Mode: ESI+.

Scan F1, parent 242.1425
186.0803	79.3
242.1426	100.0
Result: Best structure, with high confidence: Terbutryn, CCNc1nc(NC(C)(C)C)nc(SC)n1 (C10H19N5S, [M+H]+). Class: Triazines. Observed at 6.7 min.
Candidates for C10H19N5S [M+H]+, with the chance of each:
- Terbutryn, CCNc1nc(NC(C)(C)C)nc(SC)n1 (94%)
- other (6%)
Assigned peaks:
- m/z 242.1426 C10H20N5S+ (precursor)
- m/z 186.0803 C6H12N5S+ (piece *Nc1nc(NCC)nc(SC)n1)

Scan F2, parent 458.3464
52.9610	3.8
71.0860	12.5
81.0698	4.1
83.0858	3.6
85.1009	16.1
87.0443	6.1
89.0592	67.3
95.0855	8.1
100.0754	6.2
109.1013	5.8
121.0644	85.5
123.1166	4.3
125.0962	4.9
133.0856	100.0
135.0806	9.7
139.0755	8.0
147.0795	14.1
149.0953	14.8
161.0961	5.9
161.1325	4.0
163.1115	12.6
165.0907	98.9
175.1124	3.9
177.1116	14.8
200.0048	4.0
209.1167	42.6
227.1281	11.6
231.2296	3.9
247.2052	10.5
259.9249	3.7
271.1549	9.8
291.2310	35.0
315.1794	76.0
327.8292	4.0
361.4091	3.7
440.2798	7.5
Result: Ion formula C25H48NO6+; adduct and structure open. Observed at 10.0 min.
Assigned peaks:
- m/z 315.1794 C16H27O6+
- m/z 247.2052 C17H27O+
- m/z 209.1167 C12H17O3+
- m/z 165.0907 C10H13O2+
- m/z 163.1115 C11H15O+
- m/z 161.0961 C11H13O+
- m/z 149.0953 C10H13O+
- m/z 147.0795 C10H11O+
- m/z 139.0755 C8H11O2+
- m/z 135.0806 C9H11O+
- m/z 125.0962 C8H13O+
- m/z 123.1166 C9H15+
- m/z 121.0644 C8H9O+
- m/z 109.1013 C8H13+
- m/z 95.0855 C7H11+
- m/z 87.0443 C4H7O2+
- m/z 85.1009 C6H13+
- m/z 81.0698 C6H9+
- m/z 71.0860 C5H11+

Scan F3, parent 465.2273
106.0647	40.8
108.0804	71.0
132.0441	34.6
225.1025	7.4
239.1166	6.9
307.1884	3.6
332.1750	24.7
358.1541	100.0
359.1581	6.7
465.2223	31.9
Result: C29H29N4O2+; most likely C29H28N4O2 as [M+H]+. No structure assigned. Observed at 9.2 min.
Candidates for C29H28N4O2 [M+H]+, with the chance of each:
- Cc1ccc(NC(=O)Nc2ccc(Cc3ccc(NC(=O)Nc4ccc(C)cc4)cc3)cc2)cc1 (30%)
- Cc1cccc(NC(=O)Nc2ccc(Cc3ccc(NC(=O)Nc4cccc(C)c4)cc3)cc2)c1 (22%)
- Cc1ccccc1NC(=O)Nc1ccc(Cc2ccc(NC(=O)Nc3ccccc3C)cc2)cc1 (7%)
- other (41%)
Assigned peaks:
- m/z 465.2223 C29H29N4O2+ (precursor)
- m/z 358.1541 C22H20N3O2+
- m/z 332.1750 C21H22N3O+
- m/z 239.1166 C15H15N2O+
- m/z 132.0441 C8H6NO+
- m/z 108.0804 C7H10N+
- m/z 106.0647 C7H8N+

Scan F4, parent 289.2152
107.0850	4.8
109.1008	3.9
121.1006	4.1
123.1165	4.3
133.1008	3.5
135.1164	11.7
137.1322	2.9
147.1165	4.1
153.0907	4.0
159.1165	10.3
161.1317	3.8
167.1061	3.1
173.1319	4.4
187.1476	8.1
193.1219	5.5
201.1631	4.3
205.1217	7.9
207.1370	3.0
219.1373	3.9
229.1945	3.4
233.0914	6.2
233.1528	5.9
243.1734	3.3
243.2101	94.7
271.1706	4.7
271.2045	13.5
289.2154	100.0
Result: Ion formula C19H29O2+; adduct and structure open. Observed at 9.3 min.
Assigned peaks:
- m/z 289.2154 C19H29O2+ (precursor)
- m/z 271.2045 C19H27O+
- m/z 243.2101 C18H27+
- m/z 233.1528 C15H21O2+
- m/z 219.1373 C14H19O2+
- m/z 205.1217 C13H17O2+
- m/z 201.1631 C15H21+
- m/z 193.1219 C12H17O2+
- m/z 187.1476 C14H19+
- m/z 173.1319 C13H17+
- m/z 161.1317 C12H17+
- m/z 159.1165 C12H15+
- m/z 153.0907 C9H13O2+
- m/z 147.1165 C11H15+
- m/z 135.1164 C10H15+
- m/z 123.1165 C9H15+
- m/z 121.1006 C9H13+
- m/z 109.1008 C8H13+
- m/z 107.0850 C8H11+

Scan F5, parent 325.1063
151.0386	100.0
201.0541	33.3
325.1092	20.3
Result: Ion formula C19H17O5+; adduct and structure open. Observed at 6.7 min.
Assigned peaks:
- m/z 325.1092 C19H17O5+ (precursor)
- m/z 201.0541 C12H9O3+
- m/z 151.0386 C8H7O3+

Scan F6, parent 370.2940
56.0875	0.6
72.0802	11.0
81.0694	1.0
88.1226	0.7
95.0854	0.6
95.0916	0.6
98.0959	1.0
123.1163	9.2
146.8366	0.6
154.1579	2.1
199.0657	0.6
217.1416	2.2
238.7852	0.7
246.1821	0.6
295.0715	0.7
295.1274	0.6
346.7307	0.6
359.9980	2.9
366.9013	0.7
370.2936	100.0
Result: Ion formula C21H40NO4+; adduct and structure open. Observed at 6.5 min.
Assigned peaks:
- m/z 370.2936 C21H40NO4+ (precursor)
- m/z 154.1579 C10H20N+
- m/z 123.1163 C9H15+
- m/z 98.0959 C6H12N+
- m/z 95.0854 C7H11+
- m/z 81.0694 C6H9+
- m/z 72.0802 C4H10N+

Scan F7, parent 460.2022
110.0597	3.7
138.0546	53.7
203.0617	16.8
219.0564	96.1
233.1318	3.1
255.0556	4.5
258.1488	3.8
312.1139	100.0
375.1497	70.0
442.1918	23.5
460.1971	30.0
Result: Level 4: C28H30NO3P | [M+H]+. Observed at 8.3 min.

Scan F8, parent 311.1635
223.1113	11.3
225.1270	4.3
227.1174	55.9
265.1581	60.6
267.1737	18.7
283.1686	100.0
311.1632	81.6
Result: Ion formula C20H23O3+; adduct and structure open. Observed at 9.4 min.
Assigned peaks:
- m/z 311.1632 C20H23O3+ (precursor)
- m/z 283.1686 C19H23O2+
- m/z 267.1737 C19H23O+
- m/z 265.1581 C19H21O+
- m/z 225.1270 C16H17O+
- m/z 223.1113 C16H15O+

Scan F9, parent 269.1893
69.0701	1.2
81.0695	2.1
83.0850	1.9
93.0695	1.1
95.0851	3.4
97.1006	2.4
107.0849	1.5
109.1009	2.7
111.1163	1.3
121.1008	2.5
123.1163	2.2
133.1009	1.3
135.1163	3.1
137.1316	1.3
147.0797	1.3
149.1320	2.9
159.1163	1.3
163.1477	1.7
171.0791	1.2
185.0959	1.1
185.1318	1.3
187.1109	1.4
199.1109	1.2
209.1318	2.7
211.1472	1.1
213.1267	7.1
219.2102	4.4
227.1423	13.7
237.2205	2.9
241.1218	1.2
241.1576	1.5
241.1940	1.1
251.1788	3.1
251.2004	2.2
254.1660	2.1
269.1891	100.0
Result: Ion formula C19H25O+; adduct and structure open. Observed at 10.1 min.
Assigned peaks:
- m/z 269.1891 C19H25O+ (precursor)
- m/z 254.1660 C18H22O+•
- m/z 251.1788 C19H23+
- m/z 241.1940 C18H25+
- m/z 241.1576 C17H21O+
- m/z 227.1423 C16H19O+
- m/z 213.1267 C15H17O+
- m/z 211.1472 C16H19+
- m/z 209.1318 C16H17+
- m/z 199.1109 C14H15O+
- m/z 187.1109 C13H15O+
- m/z 185.1318 C14H17+
- m/z 185.0959 C13H13O+
- m/z 171.0791 C12H11O+
- m/z 163.1477 C12H19+
- m/z 159.1163 C12H15+
- m/z 149.1320 C11H17+
- m/z 147.0797 C10H11O+
- m/z 137.1316 C10H17+
- m/z 135.1163 C10H15+
- m/z 133.1009 C10H13+
- m/z 123.1163 C9H15+
- m/z 121.1008 C9H13+
- m/z 111.1163 C8H15+
- m/z 109.1009 C8H13+
- m/z 107.0849 C8H11+
- m/z 97.1006 C7H13+
- m/z 95.0851 C7H11+
- m/z 93.0695 C7H9+
- m/z 83.0850 C6H11+
- m/z 81.0695 C6H9+
- m/z 69.0701 C5H9+

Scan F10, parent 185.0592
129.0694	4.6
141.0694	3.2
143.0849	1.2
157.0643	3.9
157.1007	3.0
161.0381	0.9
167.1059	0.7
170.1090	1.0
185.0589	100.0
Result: Ion formula C12H9O2+; adduct and structure open. Observed at 8.2 min.
Assigned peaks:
- m/z 185.0589 C12H9O2+ (precursor)
- m/z 157.0643 C11H9O+
- m/z 141.0694 C11H9+
- m/z 129.0694 C10H9+

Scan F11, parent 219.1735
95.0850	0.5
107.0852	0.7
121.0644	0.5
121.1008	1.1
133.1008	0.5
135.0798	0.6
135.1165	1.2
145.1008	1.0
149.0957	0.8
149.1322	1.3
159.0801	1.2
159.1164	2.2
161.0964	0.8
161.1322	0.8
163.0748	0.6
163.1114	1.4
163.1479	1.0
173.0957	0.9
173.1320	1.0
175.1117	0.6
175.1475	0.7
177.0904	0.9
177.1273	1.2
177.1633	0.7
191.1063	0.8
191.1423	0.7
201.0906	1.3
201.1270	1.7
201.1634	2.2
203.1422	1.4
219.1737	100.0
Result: Ion formula C15H23O+; adduct and structure open. Observed at 9.7 min.
Candidates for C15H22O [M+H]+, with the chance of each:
- Nootkatone, C=C(C)C1CCC2=CC(=O)CC(C)C2(C)C1 (14%)
- other (86%)
Assigned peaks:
- m/z 219.1737 C15H23O+ (precursor)
- m/z 203.1422 C14H19O+
- m/z 201.1634 C15H21+
- m/z 191.1423 C13H19O+
- m/z 177.1633 C13H21+
- m/z 177.1273 C12H17O+
- m/z 175.1475 C13H19+
- m/z 175.1117 C12H15O+
- m/z 173.1320 C13H17+
- m/z 163.1479 C12H19+
- m/z 163.1114 C11H15O+
- m/z 161.1322 C12H17+
- m/z 161.0964 C11H13O+
- m/z 159.1164 C12H15+
- m/z 149.1322 C11H17+
- m/z 149.0957 C10H13O+
- m/z 145.1008 C11H13+
- m/z 135.1165 C10H15+
- m/z 135.0798 C9H11O+
- m/z 133.1008 C10H13+
- m/z 121.1008 C9H13+
- m/z 121.0644 C8H9O+
- m/z 107.0852 C8H11+
- m/z 95.0850 C7H11+

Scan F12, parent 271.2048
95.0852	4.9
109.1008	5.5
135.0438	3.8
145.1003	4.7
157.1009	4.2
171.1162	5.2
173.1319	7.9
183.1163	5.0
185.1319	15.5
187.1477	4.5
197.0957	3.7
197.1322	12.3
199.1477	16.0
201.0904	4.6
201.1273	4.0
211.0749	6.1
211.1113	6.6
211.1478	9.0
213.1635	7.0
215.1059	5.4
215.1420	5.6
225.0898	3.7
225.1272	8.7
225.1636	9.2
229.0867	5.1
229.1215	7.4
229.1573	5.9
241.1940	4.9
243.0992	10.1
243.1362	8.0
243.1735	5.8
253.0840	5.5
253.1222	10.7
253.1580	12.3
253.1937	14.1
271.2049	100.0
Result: Ion formula C19H27O+; adduct and structure open. Observed at 8.3 min.
Assigned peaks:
- m/z 271.2049 C19H27O+ (precursor)
- m/z 253.1937 C19H25+
- m/z 243.1735 C17H23O+
- m/z 241.1940 C18H25+
- m/z 229.1573 C16H21O+
- m/z 225.1636 C17H21+
- m/z 215.1420 C15H19O+
- m/z 213.1635 C16H21+
- m/z 211.1478 C16H19+
- m/z 201.1273 C14H17O+
- m/z 199.1477 C15H19+
- m/z 197.1322 C15H17+
- m/z 187.1477 C14H19+
- m/z 185.1319 C14H17+
- m/z 183.1163 C14H15+
- m/z 173.1319 C13H17+
- m/z 171.1162 C13H15+
- m/z 157.1009 C12H13+
- m/z 145.1003 C11H13+
- m/z 109.1008 C8H13+
- m/z 95.0852 C7H11+

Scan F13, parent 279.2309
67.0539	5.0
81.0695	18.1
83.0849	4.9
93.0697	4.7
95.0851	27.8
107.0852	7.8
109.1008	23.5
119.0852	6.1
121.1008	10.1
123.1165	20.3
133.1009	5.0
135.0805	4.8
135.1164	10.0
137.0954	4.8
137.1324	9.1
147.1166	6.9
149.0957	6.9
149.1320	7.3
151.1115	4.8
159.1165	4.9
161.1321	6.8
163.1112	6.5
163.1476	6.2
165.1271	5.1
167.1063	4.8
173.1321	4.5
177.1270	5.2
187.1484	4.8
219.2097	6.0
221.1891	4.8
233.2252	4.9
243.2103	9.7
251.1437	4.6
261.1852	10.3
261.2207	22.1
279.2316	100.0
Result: [M+H]+ of C18H30O2. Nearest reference: FA 18:3; the fit is partial. Double-bond position and branching are not determined. Observed at 9.7 min.
Assigned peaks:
- m/z 279.2316 C18H31O2+ (precursor)
- m/z 261.2207 C18H29O+
- m/z 243.2103 C18H27+
- m/z 177.1270 C12H17O+
- m/z 167.1063 C10H15O2+
- m/z 163.1476 C12H19+
- m/z 163.1112 C11H15O+
- m/z 161.1321 C12H17+
- m/z 149.1320 C11H17+
- m/z 149.0957 C10H13O+
- m/z 147.1166 C11H15+
- m/z 137.1324 C10H17+
- m/z 137.0954 C9H13O+
- m/z 135.1164 C10H15+
- m/z 133.1009 C10H13+
- m/z 123.1165 C9H15+
- m/z 121.1008 C9H13+
- m/z 119.0852 C9H11+
- m/z 109.1008 C8H13+
- m/z 107.0852 C8H11+
- m/z 95.0851 C7H11+
- m/z 93.0697 C7H9+
- m/z 83.0849 C6H11+
- m/z 81.0695 C6H9+
- m/z 67.0539 C5H7+

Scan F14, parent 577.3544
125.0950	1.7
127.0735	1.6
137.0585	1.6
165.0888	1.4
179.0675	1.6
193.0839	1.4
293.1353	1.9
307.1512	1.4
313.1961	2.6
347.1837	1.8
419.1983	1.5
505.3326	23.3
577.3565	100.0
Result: C27H54NaO11+; most likely C27H54O11 as [M+Na]+. No structure assigned. Class: Organooxygen compounds. This ion alone may not settle the call. Observed at 7.9 min.
Assigned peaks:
- m/z 577.3565 C27H54NaO11+ (precursor)
- m/z 505.3326 C24H50NaO9+
- m/z 165.0888 C8H14NaO2+
- m/z 137.0585 C8H9O2+
- m/z 127.0735 C5H12NaO2+
- m/z 125.0950 C8H13O+

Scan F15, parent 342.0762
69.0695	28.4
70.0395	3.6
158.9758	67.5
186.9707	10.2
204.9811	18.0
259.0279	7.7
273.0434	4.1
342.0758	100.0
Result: Neutral formula C15H17Cl2N3O2 ([M+H]+); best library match Propiconazole, SMILES CCCC1COC(Cn2cncn2)(c2ccc(Cl)cc2Cl)O1. Observed at 8.9 min.
Assigned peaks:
- m/z 342.0758 C15H18Cl2N3O2+ (precursor)
- m/z 273.0434 C13H15Cl2O2+ (piece *CC1(c2ccc(Cl)cc2Cl)OCC(CCC)O1)
- m/z 259.0279 C12H13Cl2O2+ (piece *C1(c2ccc(Cl)cc2Cl)OCC(CCC)O1)
- m/z 204.9811 C8H7Cl2O2+
- m/z 186.9707 C8H5Cl2O+
- m/z 158.9758 C7H5Cl2+
- m/z 69.0695 C5H9+

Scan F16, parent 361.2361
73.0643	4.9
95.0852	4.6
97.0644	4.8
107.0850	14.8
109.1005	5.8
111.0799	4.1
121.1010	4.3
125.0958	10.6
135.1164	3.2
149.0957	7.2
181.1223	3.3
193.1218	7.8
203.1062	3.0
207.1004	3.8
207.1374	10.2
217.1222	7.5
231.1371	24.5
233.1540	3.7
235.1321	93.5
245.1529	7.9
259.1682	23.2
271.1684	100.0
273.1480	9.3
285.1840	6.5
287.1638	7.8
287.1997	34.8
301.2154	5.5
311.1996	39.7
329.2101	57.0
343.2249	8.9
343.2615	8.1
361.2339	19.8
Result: Ion formula C22H33O4+; adduct and structure open. Observed at 10.1 min.
Assigned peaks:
- m/z 361.2339 C22H33O4+ (precursor)
- m/z 343.2249 C22H31O3+
- m/z 329.2101 C21H29O3+
- m/z 311.1996 C21H27O2+
- m/z 301.2154 C20H29O2+
- m/z 287.1997 C19H27O2+
- m/z 287.1638 C18H23O3+
- m/z 285.1840 C19H25O2+
- m/z 273.1480 C17H21O3+
- m/z 271.1684 C18H23O2+
- m/z 259.1682 C17H23O2+
- m/z 245.1529 C16H21O2+
- m/z 235.1321 C14H19O3+
- m/z 231.1371 C15H19O2+
- m/z 217.1222 C14H17O2+
- m/z 207.1374 C13H19O2+
- m/z 193.1218 C12H17O2+
- m/z 149.0957 C10H13O+
- m/z 125.0958 C8H13O+
- m/z 121.1010 C9H13+
- m/z 111.0799 C7H11O+
- m/z 109.1005 C8H13+
- m/z 107.0850 C8H11+
- m/z 97.0644 C6H9O+
- m/z 95.0852 C7H11+
- m/z 73.0643 C4H9O+

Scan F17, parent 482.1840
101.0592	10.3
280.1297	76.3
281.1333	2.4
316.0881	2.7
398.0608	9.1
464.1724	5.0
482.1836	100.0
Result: Ion C22H22F2N9O2+; neutral C22H21F2N9O2, RDBE 16; structure open. Observed at 8.3 min.
Assigned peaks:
- m/z 482.1836 C22H22F2N9O2+ (precursor)
- m/z 464.1724 C22H20F2N9O+
- m/z 280.1297 C14H14N7+
- m/z 101.0592 C5H9O2+

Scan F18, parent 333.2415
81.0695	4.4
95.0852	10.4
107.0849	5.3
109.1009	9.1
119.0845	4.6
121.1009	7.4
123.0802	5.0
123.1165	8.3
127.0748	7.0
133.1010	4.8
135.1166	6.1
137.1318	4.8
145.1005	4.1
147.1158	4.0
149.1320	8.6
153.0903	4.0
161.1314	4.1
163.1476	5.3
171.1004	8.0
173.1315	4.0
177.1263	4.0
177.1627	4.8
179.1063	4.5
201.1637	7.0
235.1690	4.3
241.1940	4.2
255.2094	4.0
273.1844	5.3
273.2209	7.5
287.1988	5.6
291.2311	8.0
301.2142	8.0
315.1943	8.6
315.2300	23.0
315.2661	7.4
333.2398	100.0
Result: Ion formula C21H33O3+; adduct and structure open. Observed at 10.0 min.
Assigned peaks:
- m/z 333.2398 C21H33O3+ (precursor)
- m/z 315.2300 C21H31O2+
- m/z 301.2142 C20H29O2+
- m/z 291.2311 C19H31O2+
- m/z 287.1988 C19H27O2+
- m/z 273.2209 C19H29O+
- m/z 273.1844 C18H25O2+
- m/z 255.2094 C19H27+
- m/z 241.1940 C18H25+
- m/z 235.1690 C15H23O2+
- m/z 201.1637 C15H21+
- m/z 179.1063 C11H15O2+
- m/z 177.1627 C13H21+
- m/z 177.1263 C12H17O+
- m/z 173.1315 C13H17+
- m/z 171.1004 C9H15O3+
- m/z 163.1476 C12H19+
- m/z 161.1314 C12H17+
- m/z 153.0903 C9H13O2+
- m/z 149.1320 C11H17+
- m/z 147.1158 C11H15+
- m/z 145.1005 C11H13+
- m/z 137.1318 C10H17+
- m/z 135.1166 C10H15+
- m/z 133.1010 C10H13+
- m/z 127.0748 C7H11O2+
- m/z 123.1165 C9H15+
- m/z 123.0802 C8H11O+
- m/z 121.1009 C9H13+
- m/z 119.0845 C9H11+
- m/z 109.1009 C8H13+
- m/z 107.0849 C8H11+
- m/z 95.0852 C7H11+
- m/z 81.0695 C6H9+

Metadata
Source given for the study: environmental samples
Instrument: LTQ Orbitrap Elite
Material: sea spray aerosol on filter
Project: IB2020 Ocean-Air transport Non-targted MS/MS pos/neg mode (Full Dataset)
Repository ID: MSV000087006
